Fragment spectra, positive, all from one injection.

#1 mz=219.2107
57.071 6 C4H9+
67.055 6 C5H7+
69.071 17 C5H9+
71.086 5 C5H11+
79.055 20 C6H7+
81.071 18 C6H9+
83.086 6 C6H11+
93.070 30 C7H9+
95.086 20 C7H11+
107.086 100 C8H11+
109.102 14 C8H13+
121.101 49 C9H13+ (loss of C7H14)
123.117 8 C9H15+ (loss of C7H12)
135.117 28 C10H15+ (loss of C6H12)
137.133 5 C10H17+ (loss of C6H10)
149.133 16 C11H17+ (loss of C5H10)
163.148 25 C12H19+ (loss of C4H8)
219.211 55 C16H27+ precursor
Best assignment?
Ion formula C16H27+; adduct and structure open. (p = 1.00). It comes off at 19.1 min.
Structure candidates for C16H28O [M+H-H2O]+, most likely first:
  1-(2-ethylcyclopropyl)undeca-2,4-dien-6-ol, CCCCCC(O)C=CC=CCC1CC1CC, p=0.08
  CCC=CCC=CC=CC(O)CCCCCC (in silico), p=0.04
  none of these, p=0.88

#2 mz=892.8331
67.055 49 C5H7+
69.071 49 C5H9+
71.086 52 C5H11+
81.071 80 C6H9+
83.086 59 C6H11+
85.102 32 C6H13+
95.086 100 C7H11+
97.102 39 C7H13+
109.102 59 C8H13+
121.102 20 C9H13+
123.117 23 C9H15+
135.117 17 C10H15+
591.534 40
593.550 67
605.549 48
619.566 45
621.580 23
633.580 25
What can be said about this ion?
Ion formula C56H110NO6+; adduct and structure open. Likely class: Glycerolipids. (p = 1.00). It comes off at 19.3 min.

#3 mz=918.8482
67.055 57 C5H7+
69.071 58 C5H9+
71.086 38 C5H11+
81.071 84 C6H9+
83.086 62 C6H11+
85.102 32 C6H13+
93.070 27 C7H9+
95.086 90 C7H11+
97.102 57 C7H13+
109.102 55 C8H13+
121.101 33 C9H13+
135.117 27 C10H15+
264.269 64
265.274 30
603.535 25
605.549 25
619.567 100 C40H75O4+
647.596 39
Annotation?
Ion formula C58H112NO6+; adduct and structure open. Likely class: Glycerolipids. (p = 1.00). It comes off at 19.3 min.

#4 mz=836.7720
59.061 27
60.082 34
67.055 55 C5H7+
69.071 71 C5H9+
71.086 100 C5H11+
81.071 84 C6H9+
83.086 65 C6H11+
85.102 66 C6H13+
95.086 99 C7H11+
97.102 51 C7H13+
109.102 54 C8H13+
121.101 30 C9H13+
537.482 55
549.486 40
551.501 30
563.510 68
565.515 35
577.517 59
Which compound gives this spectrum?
Ion formula C52H102NO6+; adduct and structure open. Likely class: Glycerolipids. (p = 1.00). It comes off at 19.3 min.

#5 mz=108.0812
65.039 2 C5H5+ (loss of C2H5N)
67.055 17 C5H7+ (loss of C2H3N)
68.050 1 C4H6N+ (loss of C3H4)
79.055 12 C6H7+ (loss of CH3N)
80.050 1 C5H6N+ (loss of C2H4)
80.058 1
81.071 4 C6H9+ (loss of HCN)
90.916 2
91.055 12 C7H7+ (loss of NH3)
92.023 2
92.058 2
93.058 7 C6H7N+•
105.070 5
106.074 1
108.081 100 C7H10N+ precursor
Best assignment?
Ion formula C7H10N+; adduct and structure open. (p = 1.00). It comes off at 19.4 min.

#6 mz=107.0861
65.039 16 C5H5+ (loss of C3H6)
67.055 8 C5H7+ (loss of C3H4)
79.055 88 C6H7+ (loss of C2H4)
80.050 3
80.058 6
88.937 37
91.055 85 C7H7+ (loss of CH4)
91.924 2
92.018 2
92.024 7
92.063 3
93.058 10
95.050 2
104.058 3
105.070 33
107.086 100 C8H11+ precursor
Annotation?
Ion formula C8H11+; adduct and structure open. (p = 1.00). It comes off at 19.5 min.
Structure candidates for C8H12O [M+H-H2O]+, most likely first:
  2,5-dimethylcyclohexa-2,4-dien-1-ol, CC1=CC=C(C)C(O)C1, p=0.07
  1,5-dimethylcyclohexa-2,4-dien-1-ol, CC1=CC=CC(C)(O)C1, p=0.06
  1,4-dimethylcyclohexa-2,4-dien-1-ol, CC1=CCC(C)(O)C=C1, p=0.05
  none of these, p=0.82

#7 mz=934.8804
67.055 45 C5H7+
69.071 53 C5H9+
71.086 50 C5H11+
81.071 87 C6H9+
83.086 58 C6H11+
85.102 35 C6H13+
95.086 100 C7H11+
97.102 51 C7H13+
109.102 56 C8H13+
121.102 26 C9H13+
123.117 32 C9H15+
535.473 45 C34H63O4+
635.597 40
649.615 24 C42H81O4+
661.613 46
663.629 70 C43H83O4+
675.628 59
689.645 26 C45H85O4+
Identity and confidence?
Ion formula C59H116NO6+; adduct and structure open. Likely class: Glycerolipids. (p = 0.98). It comes off at 19.7 min.

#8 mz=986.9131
69.071 41 C5H9+
71.086 27 C5H11+
79.055 27 C6H7+
81.071 98 C6H9+
83.086 48 C6H11+
93.070 30 C7H9+
95.086 100 C7H11+
97.102 43 C7H13+
109.101 45 C8H13+
116.968 24
121.101 34 C9H13+
123.117 24 C9H15+
135.117 29 C10H15+
601.519 92
687.628 91
688.630 22
689.643 81
715.660 50
Identity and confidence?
triacylglycerol; TG 60:3; C63H116O6; [M+NH4]+. It comes off at 19.8 min.

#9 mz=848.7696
59.061 17
60.082 33
67.055 57 C5H7+
69.071 66 C5H9+
71.086 54 C5H11+
81.071 100 C6H9+
83.086 64 C6H11+
93.070 33 C7H9+
95.086 94 C7H11+
97.102 48 C7H13+
109.102 35 C8H13+
121.101 34 C9H13+
123.117 27 C9H15+
135.117 28 C10H15+
549.487 88
551.503 39
575.501 93
577.519 91
Which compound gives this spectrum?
Ion formula C53H102NO6+; adduct and structure open. Likely class: Glycerolipids. (p = 1.00). It comes off at 19.9 min.

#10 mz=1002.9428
71.086 32 C5H11+
81.071 71 C6H9+
83.086 49 C6H11+
85.102 22 C6H13+
93.070 23 C7H9+
95.086 77 C7H11+
97.102 44 C7H13+
109.102 34 C8H13+
121.102 31 C9H13+
123.117 20 C9H15+
135.117 23 C10H15+
195.036 26
603.538 28 C39H71O4+
703.661 100 C46H87O4+
704.660 25 C45H86NO4+
731.689 74
743.690 25
1002.943 20 C64H124NO6+ precursor
Which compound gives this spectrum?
Ion formula C64H124NO6+; adduct and structure open. (p = 0.91). It comes off at 20.1 min.

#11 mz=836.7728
59.061 35
60.082 49
67.055 33 C5H7+
69.071 64 C5H9+
71.086 54 C5H11+
81.071 68 C6H9+
83.086 42 C6H11+
85.102 47 C6H13+
95.086 100 C7H11+
97.102 36 C7H13+
109.101 48 C8H13+
184.073 23 C9H12O4+•
537.489 46 C34H65O4+
549.486 37
563.505 74 C36H67O4+
564.505 25
565.517 40
577.517 37
What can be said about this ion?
Ion formula C52H102NO6+; adduct and structure open. Likely class: Glycerolipids. (p = 0.97). It comes off at 20.1 min.

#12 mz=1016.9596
71.086 29 C5H11+
81.071 91 C6H9+
83.086 48 C6H11+
85.102 27 C6H13+
95.086 100 C7H11+
97.102 50 C7H13+
109.102 52 C8H13+
121.101 40 C9H13+
123.117 25 C9H15+
135.117 24 C10H15+
521.457 25
549.487 29
717.676 70
731.685 26
743.688 62
745.704 85
771.723 41
1016.949 22
Annotation?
Lipid: TG 62:2 (C65H122O6, [M+NH4]+). Sum composition; the individual chains are not resolved. It comes off at 20.2 min.

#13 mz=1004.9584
71.086 63 C5H11+
81.071 96 C6H9+
83.086 65 C6H11+
85.102 42 C6H13+
95.086 100 C7H11+
97.102 58 C7H13+
109.102 52 C8H13+
123.117 24 C9H15+
509.456 38
537.488 32
577.519 42
703.658 27
705.675 73
706.670 22
717.680 30 C47H89O4+
731.691 95
745.707 71
759.724 38 C50H95O4+
What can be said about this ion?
Level 3: TG 61:1 | C64H122O6 | [M+NH4]+. It comes off at 20.3 min.

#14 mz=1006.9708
71.086 68 C5H11+
81.071 51 C6H9+
83.086 31 C6H11+
85.102 46 C6H13+
92.020 33
95.086 70 C7H11+
97.102 25 C7H13+
109.102 40 C8H13+
123.117 12 C9H15+
537.485 12
565.519 11
621.576 10
705.675 41
719.691 38
733.706 100
734.701 23
747.721 32
761.740 12 C50H97O4+
What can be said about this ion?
triacylglycerol; TG 61:0; C64H124O6; [M+NH4]+. Only the total of carbons and double bonds is known. It comes off at 20.6 min.

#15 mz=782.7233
57.071 26 C4H9+
60.081 9 C3H10N+
69.070 7 C5H9+
71.086 23 C5H11+
81.070 22 C6H9+
83.086 22 C6H11+
85.102 8 C6H13+
86.097 20 C5H12N+
95.086 41 C7H11+
97.102 7 C7H13+
109.101 11 C8H13+
123.117 6 C9H15+
184.074 100 C9H12O4+•
239.000 6
341.817 6
509.457 40 C32H61O4+
523.472 25
537.486 29
What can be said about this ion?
Level 4: C48H96NO6+. It comes off at 21.0 min.

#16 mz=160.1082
71.061 10 C3H7N2+ (loss of C3H7NO2)
72.045 100 C3H6NO+ (loss of C3H8N2O)
72.081 4 C4H10N+ (loss of C2H4N2O2)
84.081 23 C5H10N+ (loss of CH4N2O2)
89.072 6 C3H9N2O+ (loss of C3H5NO)
90.977 3
98.985 31
114.055 4
114.103 13 C5H12N3+ (loss of CH2O2)
116.968 13
117.963 5
142.098 23 C6H12N3O+ (loss of H2O)
142.123 26
143.082 24 C6H11N2O2+ (loss of NH3)
160.109 7 C6H14N3O2+ precursor
Annotation?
Ion formula C6H14N3O2+; adduct and structure open. (p = 0.99). It comes off at 21.4 min.

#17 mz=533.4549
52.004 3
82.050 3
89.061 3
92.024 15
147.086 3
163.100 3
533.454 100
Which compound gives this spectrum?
Likely formula C32H62O4 ([M+Na]+, ion C32H62NaO4+). Likely class: Fatty Acyls. This ion alone may not settle the call. (p = 0.92). It comes off at 22.0 min.

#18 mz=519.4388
62.041 3
87.045 4 C4H7O2+
89.060 52
92.021 6
133.086 21
184.192 4
334.689 3
503.306 26
519.438 100 C31H60NaO4+ precursor
Best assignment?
Likely formula C31H60O4 ([M+Na]+, ion C31H60NaO4+). Likely class: Fatty Acyls. This ion alone may not settle the call. (p = 0.91). It comes off at 23.1 min.

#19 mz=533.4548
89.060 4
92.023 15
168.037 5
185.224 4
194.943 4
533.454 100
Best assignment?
Likely formula C32H62O4 ([M+Na]+, ion C32H62NaO4+). Likely class: Fatty Acyls. This ion alone may not settle the call. (p = 0.92). It comes off at 23.7 min.

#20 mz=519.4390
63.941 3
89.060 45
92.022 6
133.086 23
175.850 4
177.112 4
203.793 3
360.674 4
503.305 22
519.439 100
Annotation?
Likely formula C31H60O4 ([M+Na]+, ion C31H60NaO4+). Likely class: Fatty Acyls. This ion alone may not settle the call. (p = 0.91). It comes off at 23.9 min.

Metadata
Organism or sample type: Homo sapiens
Instrument: Q-Exactive MS
Study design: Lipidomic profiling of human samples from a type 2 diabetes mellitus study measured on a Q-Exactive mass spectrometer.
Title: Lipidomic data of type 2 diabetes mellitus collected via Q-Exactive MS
Keywords: metabolomics
Repository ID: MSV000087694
